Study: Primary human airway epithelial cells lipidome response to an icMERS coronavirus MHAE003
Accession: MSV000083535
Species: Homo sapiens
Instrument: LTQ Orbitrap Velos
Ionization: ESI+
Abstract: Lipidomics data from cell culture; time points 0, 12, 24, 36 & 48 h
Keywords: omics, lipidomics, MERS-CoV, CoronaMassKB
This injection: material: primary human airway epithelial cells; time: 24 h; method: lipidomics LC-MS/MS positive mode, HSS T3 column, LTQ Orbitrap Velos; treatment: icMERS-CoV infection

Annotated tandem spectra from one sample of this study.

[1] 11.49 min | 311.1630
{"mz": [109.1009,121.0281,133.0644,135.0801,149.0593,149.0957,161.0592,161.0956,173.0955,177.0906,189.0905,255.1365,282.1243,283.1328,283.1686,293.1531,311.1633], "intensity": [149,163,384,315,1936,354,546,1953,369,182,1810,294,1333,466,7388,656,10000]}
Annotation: The ion is C20H23O3+. Confidence 1.00.
Peak formulas, by exact mass: 133.0644 C9H9O+; 135.0801 C9H11O+; 149.0593 C9H9O2+; 149.0957 C10H13O+; 161.0592 C10H9O2+; 161.0956 C11H13O+; 173.0955 C12H13O+; 189.0905 C12H13O2+; 282.1243 C18H18O3+•; 283.1328 C18H19O3+; 283.1686 C19H23O2+; 293.1531 C20H21O2+; 311.1633 precursor

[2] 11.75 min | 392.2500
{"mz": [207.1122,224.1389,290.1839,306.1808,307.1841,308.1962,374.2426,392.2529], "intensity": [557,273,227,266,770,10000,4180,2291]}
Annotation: Likely formula C21H33N3O4 ([M+H]+, ion C21H34N3O4+). Likely class: Benzene and substituted derivatives. Confidence 0.99.
Chance of each structure for C21H33N3O4 [M+H]+: 4% CC(C)(C)C(=O)Nc1cc(NC(=O)C(C)(C)C)c(O)c(NC(=O)C(C)(C)C)c1 (in silico); 4% CC(C)CC(=O)Nc1cc(NC(=O)CC(C)C)c(O)c(NC(=O)CC(C)C)c1 (in silico); 3% CCCCC(=O)Nc1cc(NC(=O)CCCC)c(O)c(NC(=O)CCCC)c1 (in silico); 89% none of these
Peak formulas, by exact mass: 207.1122 C11H15N2O2+; 308.1962 C16H26N3O3+; 374.2426 C21H32N3O3+; 392.2529 precursor

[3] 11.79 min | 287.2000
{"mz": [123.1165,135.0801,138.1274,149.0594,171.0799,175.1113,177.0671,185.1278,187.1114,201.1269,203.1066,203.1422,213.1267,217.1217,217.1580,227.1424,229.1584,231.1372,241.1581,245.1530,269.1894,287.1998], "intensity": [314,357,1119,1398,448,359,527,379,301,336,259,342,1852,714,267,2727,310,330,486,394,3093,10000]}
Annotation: Likely formula C19H26O2 ([M+H]+, ion C19H27O2+). Confidence 0.92.
Peak formulas, by exact mass: 123.1165 C9H15+; 135.0801 C9H11O+; 149.0594 C9H9O2+; 171.0799 C12H11O+; 175.1113 C12H15O+; 187.1114 C13H15O+; 201.1269 C14H17O+; 203.1066 C13H15O2+; 203.1422 C14H19O+; 213.1267 C15H17O+; 217.1217 C14H17O2+; 217.1580 C15H21O+; 227.1424 C16H19O+; 229.1584 C16H21O+; 231.1372 C15H19O2+; 241.1581 C17H21O+; 245.1530 C16H21O2+; 269.1894 C19H25O+; 287.1998 precursor

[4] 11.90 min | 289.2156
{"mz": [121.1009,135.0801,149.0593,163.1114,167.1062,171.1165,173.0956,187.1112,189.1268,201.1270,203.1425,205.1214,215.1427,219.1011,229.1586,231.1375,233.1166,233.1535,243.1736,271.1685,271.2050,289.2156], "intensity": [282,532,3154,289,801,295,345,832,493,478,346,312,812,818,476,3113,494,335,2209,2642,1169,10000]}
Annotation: The ion is C19H29O2+. Confidence 0.99.
Peak formulas, by exact mass: 121.1009 C9H13+; 135.0801 C9H11O+; 149.0593 C9H9O2+; 163.1114 C11H15O+; 167.1062 C10H15O2+; 171.1165 C13H15+; 173.0956 C12H13O+; 187.1112 C13H15O+; 189.1268 C13H17O+; 201.1270 C14H17O+; 203.1425 C14H19O+; 205.1214 C13H17O2+; 215.1427 C15H19O+; 229.1586 C16H21O+; 231.1375 C15H19O2+; 233.1535 C15H21O2+; 243.1736 C17H23O+; 271.2050 C19H27O+; 289.2156 precursor

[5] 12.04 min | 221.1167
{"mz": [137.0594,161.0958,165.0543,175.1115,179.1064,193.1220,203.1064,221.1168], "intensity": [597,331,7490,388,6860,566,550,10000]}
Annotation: The ion is C13H17O3+. Confidence 1.00.
Peak formulas, by exact mass: 137.0594 C8H9O2+; 161.0958 C11H13O+; 165.0543 C9H9O3+; 175.1115 C12H15O+; 179.1064 C11H15O2+; 193.1220 C12H17O2+; 203.1064 C13H15O2+; 221.1168 precursor

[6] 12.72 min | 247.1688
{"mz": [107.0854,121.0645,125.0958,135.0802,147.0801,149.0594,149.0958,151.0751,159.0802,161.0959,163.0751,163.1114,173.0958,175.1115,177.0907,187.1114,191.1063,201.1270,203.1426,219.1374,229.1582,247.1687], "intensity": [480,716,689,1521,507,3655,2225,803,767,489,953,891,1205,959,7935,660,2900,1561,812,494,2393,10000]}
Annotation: The ion is C16H23O2+. Confidence 1.00.
Peak formulas, by exact mass: 107.0854 C8H11+; 121.0645 C8H9O+; 125.0958 C8H13O+; 135.0802 C9H11O+; 147.0801 C10H11O+; 149.0594 C9H9O2+; 149.0958 C10H13O+; 151.0751 C9H11O2+; 159.0802 C11H11O+; 161.0959 C11H13O+; 163.0751 C10H11O2+; 163.1114 C11H15O+; 173.0958 C12H13O+; 175.1115 C12H15O+; 177.0907 C11H13O2+; 187.1114 C13H15O+; 191.1063 C12H15O2+; 201.1270 C14H17O+; 203.1426 C14H19O+; 219.1374 C14H19O2+; 229.1582 C16H21O+; 247.1687 precursor

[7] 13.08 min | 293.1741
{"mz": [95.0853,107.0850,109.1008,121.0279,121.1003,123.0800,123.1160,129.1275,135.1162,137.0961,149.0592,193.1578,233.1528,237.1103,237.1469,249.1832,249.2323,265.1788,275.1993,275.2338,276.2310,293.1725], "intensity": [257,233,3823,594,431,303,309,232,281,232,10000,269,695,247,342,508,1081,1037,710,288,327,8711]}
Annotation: The ion is C17H25O4+. Confidence 1.00.
Peak formulas, by exact mass: 109.1008 C8H13+; 121.0279 C7H5O2+; 121.1003 C9H13+; 149.0592 C9H9O2+; 233.1528 C15H21O2+; 249.1832 C16H25O2+; 265.1788 C16H25O3+; 293.1725 precursor

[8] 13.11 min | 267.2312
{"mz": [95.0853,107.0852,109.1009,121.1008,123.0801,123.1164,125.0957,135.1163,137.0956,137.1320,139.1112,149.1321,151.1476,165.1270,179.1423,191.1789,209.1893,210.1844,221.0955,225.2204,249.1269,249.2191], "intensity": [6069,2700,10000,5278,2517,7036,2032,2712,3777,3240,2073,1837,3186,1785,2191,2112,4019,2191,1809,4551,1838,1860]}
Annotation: Likely formula C17H30O2 ([M+H]+, ion C17H31O2+). Confidence 0.84.
Peak formulas, by exact mass: 95.0853 C7H11+; 107.0852 C8H11+; 109.1009 C8H13+; 121.1008 C9H13+; 123.0801 C8H11O+; 123.1164 C9H15+; 125.0957 C8H13O+; 135.1163 C10H15+; 137.0956 C9H13O+; 137.1320 C10H17+; 139.1112 C9H15O+; 149.1321 C11H17+; 151.1476 C11H19+; 165.1270 C11H17O+; 179.1423 C12H19O+; 191.1789 C14H23+; 209.1893 C14H25O+; 225.2204 C15H29O+; 249.2191 C17H29O+

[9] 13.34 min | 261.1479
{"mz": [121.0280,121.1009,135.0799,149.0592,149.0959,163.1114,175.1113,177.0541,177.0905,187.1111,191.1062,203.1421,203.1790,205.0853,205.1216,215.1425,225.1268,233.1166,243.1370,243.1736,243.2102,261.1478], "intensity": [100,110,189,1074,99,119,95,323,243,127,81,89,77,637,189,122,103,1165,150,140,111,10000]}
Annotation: The ion is C16H21O3+. Confidence 0.99.
Peak formulas, by exact mass: 121.0280 C7H5O2+; 121.1009 C9H13+; 135.0799 C9H11O+; 149.0592 C9H9O2+; 149.0959 C10H13O+; 163.1114 C11H15O+; 175.1113 C12H15O+; 177.0541 C10H9O3+; 177.0905 C11H13O2+; 187.1111 C13H15O+; 191.1062 C12H15O2+; 203.1421 C14H19O+; 205.0853 C12H13O3+; 205.1216 C13H17O2+; 215.1425 C15H19O+; 225.1268 C16H17O+; 233.1166 C14H17O3+; 243.1370 C16H19O2+; 261.1478 precursor

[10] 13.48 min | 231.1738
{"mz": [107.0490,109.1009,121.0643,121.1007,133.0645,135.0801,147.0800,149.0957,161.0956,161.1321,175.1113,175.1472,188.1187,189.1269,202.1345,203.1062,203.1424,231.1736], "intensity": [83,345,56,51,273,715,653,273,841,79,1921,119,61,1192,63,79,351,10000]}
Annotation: The ion is C16H23O+. Confidence 0.99.
Peak formulas, by exact mass: 107.0490 C7H7O+; 109.1009 C8H13+; 133.0645 C9H9O+; 135.0801 C9H11O+; 147.0800 C10H11O+; 149.0957 C10H13O+; 161.0956 C11H13O+; 161.1321 C12H17+; 175.1113 C12H15O+; 175.1472 C13H19+; 189.1269 C13H17O+; 203.1424 C14H19O+; 231.1736 precursor

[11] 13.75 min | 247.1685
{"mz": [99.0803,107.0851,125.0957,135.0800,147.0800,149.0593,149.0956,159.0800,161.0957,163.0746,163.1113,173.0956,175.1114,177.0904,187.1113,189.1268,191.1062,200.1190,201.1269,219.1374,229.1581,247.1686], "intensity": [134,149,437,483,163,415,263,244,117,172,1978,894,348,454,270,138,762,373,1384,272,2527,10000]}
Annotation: Likely formula C16H22O2 ([M+H]+, ion C16H23O2+). Confidence 0.94.
Peak formulas, by exact mass: 99.0803 C6H11O+; 107.0851 C8H11+; 125.0957 C8H13O+; 135.0800 C9H11O+; 147.0800 C10H11O+; 149.0593 C9H9O2+; 149.0956 C10H13O+; 159.0800 C11H11O+; 161.0957 C11H13O+; 163.0746 C10H11O2+; 163.1113 C11H15O+; 173.0956 C12H13O+; 175.1114 C12H15O+; 177.0904 C11H13O2+; 187.1113 C13H15O+; 189.1268 C13H17O+; 191.1062 C12H15O2+; 200.1190 C14H16O+•; 201.1269 C14H17O+; 219.1374 C14H19O2+; 229.1581 C16H21O+; 247.1686 precursor

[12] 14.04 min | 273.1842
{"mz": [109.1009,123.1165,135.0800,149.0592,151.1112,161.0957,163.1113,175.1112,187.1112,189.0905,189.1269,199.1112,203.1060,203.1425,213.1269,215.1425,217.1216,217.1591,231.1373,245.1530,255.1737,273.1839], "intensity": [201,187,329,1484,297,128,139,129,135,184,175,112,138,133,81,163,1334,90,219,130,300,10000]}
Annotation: The ion is C18H25O2+. Confidence 1.00.
Peak formulas, by exact mass: 109.1009 C8H13+; 123.1165 C9H15+; 135.0800 C9H11O+; 149.0592 C9H9O2+; 151.1112 C10H15O+; 161.0957 C11H13O+; 163.1113 C11H15O+; 175.1112 C12H15O+; 187.1112 C13H15O+; 189.0905 C12H13O2+; 189.1269 C13H17O+; 199.1112 C14H15O+; 203.1060 C13H15O2+; 203.1425 C14H19O+; 213.1269 C15H17O+; 215.1425 C15H19O+; 217.1216 C14H17O2+; 217.1591 C15H21O+; 231.1373 C15H19O2+; 245.1530 C16H21O2+; 255.1737 C18H23O+; 273.1839 precursor
